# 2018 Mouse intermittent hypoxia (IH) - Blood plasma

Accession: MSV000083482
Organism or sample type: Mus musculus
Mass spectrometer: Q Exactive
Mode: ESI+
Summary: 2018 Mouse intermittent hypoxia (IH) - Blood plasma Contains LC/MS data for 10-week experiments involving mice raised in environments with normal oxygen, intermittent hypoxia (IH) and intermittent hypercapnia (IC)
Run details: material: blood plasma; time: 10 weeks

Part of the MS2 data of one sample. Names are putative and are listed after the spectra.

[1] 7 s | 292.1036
160.0605	100	C6H10NO4+
132.0659	65	C5H10NO3+
121.0288	47	C7H5O2+
60.0448	23	C2H6NO+
274.0923	19	C11H16NO7+
167.0346	12	C8H7O4+
197.0450	11	C9H9O5+
154.0501	7	C7H8NO3+
232.9288	6
168.0383	6
178.0506	6	C9H8NO3+
166.0498	6	C8H8NO3+
232.0821	6	C9H14NO6+
84.9599	6
88.0393	6	C3H6NO2+
151.0389	6	C8H7O3+
114.0554	5	C5H8NO2+
208.1980	5
[2] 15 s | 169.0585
151.0480	100	C5H8N2NaO2+
124.0873	60
152.0320	44	C5H7NNaO3+
109.0762	14
169.0585	12	C5H10N2NaO3+ precursor
152.0512	7
124.0373	6	C4H7NNaO2+
96.0682	4
[3] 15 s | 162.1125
162.1125	100	C7H16NO3+ precursor
103.0391	25	C4H7O3+
60.0812	18	C3H10N+
102.0915	6	C5H12NO+
85.0285	6	C4H5O2+
104.0424	1
[4] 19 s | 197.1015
179.0907	100	C6H12N4NaO+
138.0531	68	C5H9NNaO2+
137.0691	49	C5H10N2NaO+
180.0748	35	C6H11N3NaO2+
197.1016	21	C6H14N4NaO2+ precursor
162.0639	14
85.0286	12
80.9481	12
153.0637	12
181.0588	7
180.0942	7
127.0394	5
145.0500	5
155.0794	4	C5H12N2NaO2+
[5] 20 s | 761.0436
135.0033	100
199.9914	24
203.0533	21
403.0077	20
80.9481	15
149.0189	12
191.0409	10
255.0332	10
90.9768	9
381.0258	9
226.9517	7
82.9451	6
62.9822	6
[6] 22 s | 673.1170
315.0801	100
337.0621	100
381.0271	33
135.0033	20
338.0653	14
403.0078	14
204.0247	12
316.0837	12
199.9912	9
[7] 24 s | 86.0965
86.0965	100	C5H12N+ precursor
69.0702	85	C5H9+
56.9653	78
57.0578	20
58.0656	6	C3H8N+
56.0500	6	C3H6N+
53.0027	5
79.0180	5
70.0735	5
[8] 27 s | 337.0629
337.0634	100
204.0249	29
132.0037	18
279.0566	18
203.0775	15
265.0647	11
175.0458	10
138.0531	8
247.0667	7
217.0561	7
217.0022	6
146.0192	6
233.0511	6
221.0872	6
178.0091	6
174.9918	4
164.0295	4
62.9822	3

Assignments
1 (292.1036): The ion is C11H18NO8+. Confidence 0.99.
2 (169.0585): C5H10N2O3, seen as [M+Na]+; assigned to Glutamine, NC(=O)CCC(N)C(=O)O. Class: Carboxylic acids and derivatives.
Candidates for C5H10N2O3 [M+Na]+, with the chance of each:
- Glutamine, NC(=O)CCC(N)C(=O)O 0.94
- none of these 0.06
3 (162.1125): The ion is C7H16NO3+. Confidence 1.00.
4 (197.1015): [M+Na]+ of Arginine (C6H14N4O2); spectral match. N=C(N)NCCCC(N)C(=O)O
5 (761.0436): Unassigned.
6 (673.1170): No confident match or formula.
7 (86.0965): The ion is C5H12N+. Confidence 1.00.
Candidates, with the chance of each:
- 1-amino-2-methylbutan-2-ol, CCC(C)(O)CN as [M+H-H2O]+ 0.05
- 2-methylbutan-1-imine, CCC(C)C=N as [M+H]+ 0.05
- none of these 0.90
8 (337.0629): No confident match or formula.
